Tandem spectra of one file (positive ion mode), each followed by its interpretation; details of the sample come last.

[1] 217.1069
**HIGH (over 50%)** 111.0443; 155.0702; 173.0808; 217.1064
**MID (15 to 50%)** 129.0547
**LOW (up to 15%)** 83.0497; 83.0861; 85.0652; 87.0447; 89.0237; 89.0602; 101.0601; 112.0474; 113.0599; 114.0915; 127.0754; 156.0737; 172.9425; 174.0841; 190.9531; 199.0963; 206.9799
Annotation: Composition C10H17O5+; not identified further. Estimated probability 0.99. Elutes at 0.4 min.
Fragment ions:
217.1064 = C10H17O5+ (precursor)
199.0963 = C10H15O4+ (loss of H2O)
173.0808 = C8H13O4+ (loss of C2H4O)
155.0702 = C8H11O3+ (loss of C2H6O2)
129.0547 = C6H9O3+ (loss of C4H8O2)
127.0754 = C7H11O2+ (loss of C3H6O3)
111.0443 = C6H7O2+
101.0601 = C5H9O2+
89.0602 = C4H9O2+
83.0497 = C5H7O+

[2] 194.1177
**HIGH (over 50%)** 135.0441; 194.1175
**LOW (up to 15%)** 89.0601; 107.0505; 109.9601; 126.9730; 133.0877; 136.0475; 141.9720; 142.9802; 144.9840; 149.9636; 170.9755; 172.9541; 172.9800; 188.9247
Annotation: Composition C11H16NO2+; not identified further. Estimated probability 0.99. Elutes at 0.2 min.
Fragment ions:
194.1175 = C11H16NO2+ (precursor)
135.0441 = C8H7O2+ (loss of C3H9N)
107.0505 = C7H7O+ (loss of C4H9NO)

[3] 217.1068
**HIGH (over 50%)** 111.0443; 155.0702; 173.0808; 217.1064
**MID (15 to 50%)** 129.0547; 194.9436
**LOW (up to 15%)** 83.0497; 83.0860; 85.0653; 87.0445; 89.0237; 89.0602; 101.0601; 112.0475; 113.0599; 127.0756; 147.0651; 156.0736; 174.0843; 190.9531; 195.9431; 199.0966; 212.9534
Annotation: Composition C10H17O5+; not identified further. Estimated probability 0.99. Elutes at 0.7 min.
Fragment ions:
217.1064 = C10H17O5+ (precursor)
199.0966 = C10H15O4+ (loss of H2O)
173.0808 = C8H13O4+ (loss of C2H4O)
155.0702 = C8H11O3+ (loss of C2H6O2)
129.0547 = C6H9O3+ (loss of C4H8O2)
127.0756 = C7H11O2+ (loss of C3H6O3)
111.0443 = C6H7O2+
101.0601 = C5H9O2+
89.0602 = C4H9O2+
83.0497 = C5H7O+

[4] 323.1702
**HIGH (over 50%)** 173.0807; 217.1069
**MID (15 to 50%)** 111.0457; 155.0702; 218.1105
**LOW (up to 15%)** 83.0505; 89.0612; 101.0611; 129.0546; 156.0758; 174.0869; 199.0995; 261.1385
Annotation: Composition C14H27O8+; not identified further. Likely class: Fatty Acyls. Estimated probability 0.98. Elutes at 0.4 min.
Fragment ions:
217.1069 = C10H17O5+
173.0807 = C8H13O4+
155.0702 = C8H11O3+
129.0546 = C6H9O3+
111.0457 = C6H7O2+
101.0611 = C5H9O2+
89.0612 = C4H9O2+
83.0505 = C5H7O+

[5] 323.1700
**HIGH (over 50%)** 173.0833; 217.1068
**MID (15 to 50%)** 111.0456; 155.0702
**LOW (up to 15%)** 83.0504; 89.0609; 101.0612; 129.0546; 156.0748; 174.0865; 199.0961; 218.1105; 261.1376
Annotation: Composition C14H27O8+; not identified further. Likely class: Fatty Acyls. Estimated probability 0.98. Elutes at 1.0 min.
Fragment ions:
217.1068 = C10H17O5+
173.0833 = C8H13O4+
155.0702 = C8H11O3+
129.0546 = C6H9O3+
111.0456 = C6H7O2+
101.0612 = C5H9O2+

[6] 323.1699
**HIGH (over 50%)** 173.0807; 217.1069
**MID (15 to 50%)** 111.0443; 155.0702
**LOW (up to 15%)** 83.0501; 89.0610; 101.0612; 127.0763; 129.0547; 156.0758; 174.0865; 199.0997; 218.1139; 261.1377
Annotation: Composition C14H27O8+; not identified further. Estimated probability 0.98. Elutes at 0.8 min.
Fragment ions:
217.1069 = C10H17O5+
173.0807 = C8H13O4+
155.0702 = C8H11O3+
129.0547 = C6H9O3+
111.0443 = C6H7O2+
101.0612 = C5H9O2+
89.0610 = C4H9O2+

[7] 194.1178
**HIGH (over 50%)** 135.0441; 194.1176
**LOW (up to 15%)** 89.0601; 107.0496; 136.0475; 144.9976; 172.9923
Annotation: Composition C11H16NO2+; not identified further. Estimated probability 0.99. Elutes at 0.3 min.
Fragment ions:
194.1176 = C11H16NO2+ (precursor)
135.0441 = C8H7O2+ (loss of C3H9N)
107.0496 = C7H7O+ (loss of C4H9NO)

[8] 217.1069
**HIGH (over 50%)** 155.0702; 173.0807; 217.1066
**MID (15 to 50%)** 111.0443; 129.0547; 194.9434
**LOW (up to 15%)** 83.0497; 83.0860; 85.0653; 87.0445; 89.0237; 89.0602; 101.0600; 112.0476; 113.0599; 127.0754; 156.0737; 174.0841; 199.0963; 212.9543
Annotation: Composition C10H17O5+; not identified further. Estimated probability 0.99. Elutes at 1.0 min.
Fragment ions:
217.1066 = C10H17O5+ (precursor)
199.0963 = C10H15O4+ (loss of H2O)
173.0807 = C8H13O4+ (loss of C2H4O)
155.0702 = C8H11O3+ (loss of C2H6O2)
129.0547 = C6H9O3+ (loss of C4H8O2)
127.0754 = C7H11O2+ (loss of C3H6O3)
111.0443 = C6H7O2+
101.0600 = C5H9O2+
89.0602 = C4H9O2+
83.0497 = C5H7O+

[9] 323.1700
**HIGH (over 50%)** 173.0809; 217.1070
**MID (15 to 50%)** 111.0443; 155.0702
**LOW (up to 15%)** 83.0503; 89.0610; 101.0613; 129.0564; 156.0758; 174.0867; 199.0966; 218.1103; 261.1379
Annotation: Composition C14H27O8+; not identified further. Likely class: Fatty Acyls. Estimated probability 0.98. Elutes at 0.6 min.
Fragment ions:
217.1070 = C10H17O5+
173.0809 = C8H13O4+
155.0702 = C8H11O3+
129.0564 = C6H9O3+
111.0443 = C6H7O2+
101.0613 = C5H9O2+
89.0610 = C4H9O2+

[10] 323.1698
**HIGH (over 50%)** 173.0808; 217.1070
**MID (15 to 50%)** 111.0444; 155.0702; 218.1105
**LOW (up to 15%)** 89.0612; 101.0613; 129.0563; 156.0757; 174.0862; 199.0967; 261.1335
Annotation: Composition C14H27O8+; not identified further. Likely class: Fatty Acyls. Estimated probability 0.98. Elutes at 0.2 min.
Fragment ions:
261.1335 = C12H21O6+ (loss of C2H6O2)
217.1070 = C10H17O5+
173.0808 = C8H13O4+
155.0702 = C8H11O3+
129.0563 = C6H9O3+
111.0444 = C6H7O2+
101.0613 = C5H9O2+
89.0612 = C4H9O2+

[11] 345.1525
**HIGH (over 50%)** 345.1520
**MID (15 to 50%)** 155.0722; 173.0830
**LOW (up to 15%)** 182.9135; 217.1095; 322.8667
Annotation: Composition C14H26NaO8+; not identified further. This ion alone may not settle the call. Estimated probability 0.94. Elutes at 0.2 min.
Fragment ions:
345.1520 = C14H26NaO8+ (precursor)
217.1095 = C10H17O5+
173.0830 = C8H13O4+
155.0722 = C8H11O3+

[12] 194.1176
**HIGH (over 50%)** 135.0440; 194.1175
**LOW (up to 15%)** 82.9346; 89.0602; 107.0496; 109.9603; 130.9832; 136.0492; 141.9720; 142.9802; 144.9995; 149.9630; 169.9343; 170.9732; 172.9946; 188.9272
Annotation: Composition C11H16NO2+; not identified further. Estimated probability 0.99. Elutes at 0.9 min.
Fragment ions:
194.1175 = C11H16NO2+ (precursor)
135.0440 = C8H7O2+ (loss of C3H9N)
107.0496 = C7H7O+ (loss of C4H9NO)

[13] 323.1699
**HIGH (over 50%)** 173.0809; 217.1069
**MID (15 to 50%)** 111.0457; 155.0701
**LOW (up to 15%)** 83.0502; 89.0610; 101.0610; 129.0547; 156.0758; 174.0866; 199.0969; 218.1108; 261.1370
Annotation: Composition C14H27O8+; not identified further. Likely class: Fatty Acyls. Estimated probability 0.98. Elutes at 0.5 min.
Fragment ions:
261.1370 = C12H21O6+ (loss of C2H6O2)
217.1069 = C10H17O5+
173.0809 = C8H13O4+
155.0701 = C8H11O3+
129.0547 = C6H9O3+
111.0457 = C6H7O2+
101.0610 = C5H9O2+
89.0610 = C4H9O2+

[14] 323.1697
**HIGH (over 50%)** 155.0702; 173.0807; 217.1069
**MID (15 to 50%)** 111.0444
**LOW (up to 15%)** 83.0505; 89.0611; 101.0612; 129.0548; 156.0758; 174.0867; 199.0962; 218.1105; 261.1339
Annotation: Composition C14H27O8+; not identified further. Likely class: Fatty Acyls. Estimated probability 0.98. Elutes at 0.1 min.
Fragment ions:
261.1339 = C12H21O6+ (loss of C2H6O2)
217.1069 = C10H17O5+
173.0807 = C8H13O4+
155.0702 = C8H11O3+
129.0548 = C6H9O3+
111.0444 = C6H7O2+
101.0612 = C5H9O2+
83.0505 = C5H7O+

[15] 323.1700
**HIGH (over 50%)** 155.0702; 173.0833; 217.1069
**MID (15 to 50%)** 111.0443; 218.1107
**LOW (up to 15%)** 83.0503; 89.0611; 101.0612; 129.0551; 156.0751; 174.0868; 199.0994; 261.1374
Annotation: Composition C14H27O8+; not identified further. Likely class: Fatty Acyls. Estimated probability 0.98. Elutes at 0.7 min.
Fragment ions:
217.1069 = C10H17O5+
173.0833 = C8H13O4+
155.0702 = C8H11O3+
129.0551 = C6H9O3+
111.0443 = C6H7O2+
101.0612 = C5H9O2+
89.0611 = C4H9O2+
83.0503 = C5H7O+

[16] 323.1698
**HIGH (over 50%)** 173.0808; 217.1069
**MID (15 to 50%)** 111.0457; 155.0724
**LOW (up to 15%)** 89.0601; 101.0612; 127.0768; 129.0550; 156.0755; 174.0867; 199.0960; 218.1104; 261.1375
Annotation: Composition C14H27O8+; not identified further. Estimated probability 0.98. Elutes at 0.9 min.
Fragment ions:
217.1069 = C10H17O5+
173.0808 = C8H13O4+
155.0724 = C8H11O3+
129.0550 = C6H9O3+
111.0457 = C6H7O2+
101.0612 = C5H9O2+
89.0601 = C4H9O2+

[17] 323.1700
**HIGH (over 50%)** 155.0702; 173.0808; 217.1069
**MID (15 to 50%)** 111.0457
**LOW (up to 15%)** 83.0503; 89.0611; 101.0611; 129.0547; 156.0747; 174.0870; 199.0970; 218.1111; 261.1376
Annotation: Composition C14H27O8+; not identified further. Likely class: Fatty Acyls. Estimated probability 0.98. Elutes at 0.7 min.
Fragment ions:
217.1069 = C10H17O5+
173.0808 = C8H13O4+
155.0702 = C8H11O3+
129.0547 = C6H9O3+
111.0457 = C6H7O2+
101.0611 = C5H9O2+
89.0611 = C4H9O2+

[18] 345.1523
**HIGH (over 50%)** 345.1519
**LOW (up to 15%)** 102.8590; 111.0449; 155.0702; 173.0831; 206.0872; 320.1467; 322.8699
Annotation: Likely formula C14H26O8 ([M+Na]+, ion C14H26NaO8+). Likely class: Fatty Acyls. This ion alone may not settle the call. Estimated probability 0.92. Elutes at 0.5 min.
Fragment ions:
345.1519 = C14H26NaO8+ (precursor)
173.0831 = C8H13O4+
111.0449 = C6H7O2+

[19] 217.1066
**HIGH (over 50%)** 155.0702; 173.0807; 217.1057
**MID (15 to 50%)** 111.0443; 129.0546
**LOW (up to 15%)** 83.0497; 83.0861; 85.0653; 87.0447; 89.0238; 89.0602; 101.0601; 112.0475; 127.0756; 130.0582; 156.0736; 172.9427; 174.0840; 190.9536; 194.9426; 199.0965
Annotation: Composition C10H17O5+; not identified further. Estimated probability 0.99. Elutes at 0.5 min.
Fragment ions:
217.1057 = C10H17O5+ (precursor)
199.0965 = C10H15O4+ (loss of H2O)
173.0807 = C8H13O4+ (loss of C2H4O)
155.0702 = C8H11O3+ (loss of C2H6O2)
129.0546 = C6H9O3+ (loss of C4H8O2)
127.0756 = C7H11O2+ (loss of C3H6O3)
111.0443 = C6H7O2+
101.0601 = C5H9O2+
89.0602 = C4H9O2+
83.0497 = C5H7O+

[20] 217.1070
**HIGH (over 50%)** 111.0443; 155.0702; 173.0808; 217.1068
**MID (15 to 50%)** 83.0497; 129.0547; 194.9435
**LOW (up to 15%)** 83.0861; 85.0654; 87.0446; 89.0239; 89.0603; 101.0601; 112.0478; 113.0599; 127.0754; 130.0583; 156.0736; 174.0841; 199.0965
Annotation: Composition C10H17O5+; not identified further. Estimated probability 0.99. Elutes at 0.2 min.
Fragment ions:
217.1068 = C10H17O5+ (precursor)
199.0965 = C10H15O4+ (loss of H2O)
173.0808 = C8H13O4+ (loss of C2H4O)
155.0702 = C8H11O3+ (loss of C2H6O2)
129.0547 = C6H9O3+ (loss of C4H8O2)
127.0754 = C7H11O2+ (loss of C3H6O3)
111.0443 = C6H7O2+
101.0601 = C5H9O2+
89.0603 = C4H9O2+
83.0497 = C5H7O+

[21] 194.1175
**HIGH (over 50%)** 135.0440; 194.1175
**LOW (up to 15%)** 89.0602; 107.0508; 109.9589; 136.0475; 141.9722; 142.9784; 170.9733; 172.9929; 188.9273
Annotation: Composition C11H16NO2+; not identified further. Estimated probability 0.99. Elutes at 1.0 min.
Fragment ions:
194.1175 = C11H16NO2+ (precursor)
135.0440 = C8H7O2+ (loss of C3H9N)
107.0508 = C7H7O+ (loss of C4H9NO)

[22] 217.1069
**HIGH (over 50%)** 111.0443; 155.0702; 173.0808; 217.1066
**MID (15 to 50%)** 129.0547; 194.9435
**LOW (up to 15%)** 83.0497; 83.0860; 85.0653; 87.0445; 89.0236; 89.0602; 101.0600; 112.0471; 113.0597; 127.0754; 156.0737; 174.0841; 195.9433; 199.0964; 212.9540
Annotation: Composition C10H17O5+; not identified further. Estimated probability 0.99. Elutes at 0.9 min.
Fragment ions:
217.1066 = C10H17O5+ (precursor)
199.0964 = C10H15O4+ (loss of H2O)
173.0808 = C8H13O4+ (loss of C2H4O)
155.0702 = C8H11O3+ (loss of C2H6O2)
129.0547 = C6H9O3+ (loss of C4H8O2)
127.0754 = C7H11O2+ (loss of C3H6O3)
111.0443 = C6H7O2+
101.0600 = C5H9O2+
89.0602 = C4H9O2+
83.0497 = C5H7O+

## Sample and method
MS platform: Q Exactive
Study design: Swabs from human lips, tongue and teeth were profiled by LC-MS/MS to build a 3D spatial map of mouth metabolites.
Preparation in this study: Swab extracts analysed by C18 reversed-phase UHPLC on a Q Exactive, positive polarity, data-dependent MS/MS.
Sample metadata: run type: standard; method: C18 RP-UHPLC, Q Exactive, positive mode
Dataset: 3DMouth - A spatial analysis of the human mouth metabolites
Keywords: Human, Swab, Mouth, Teeth
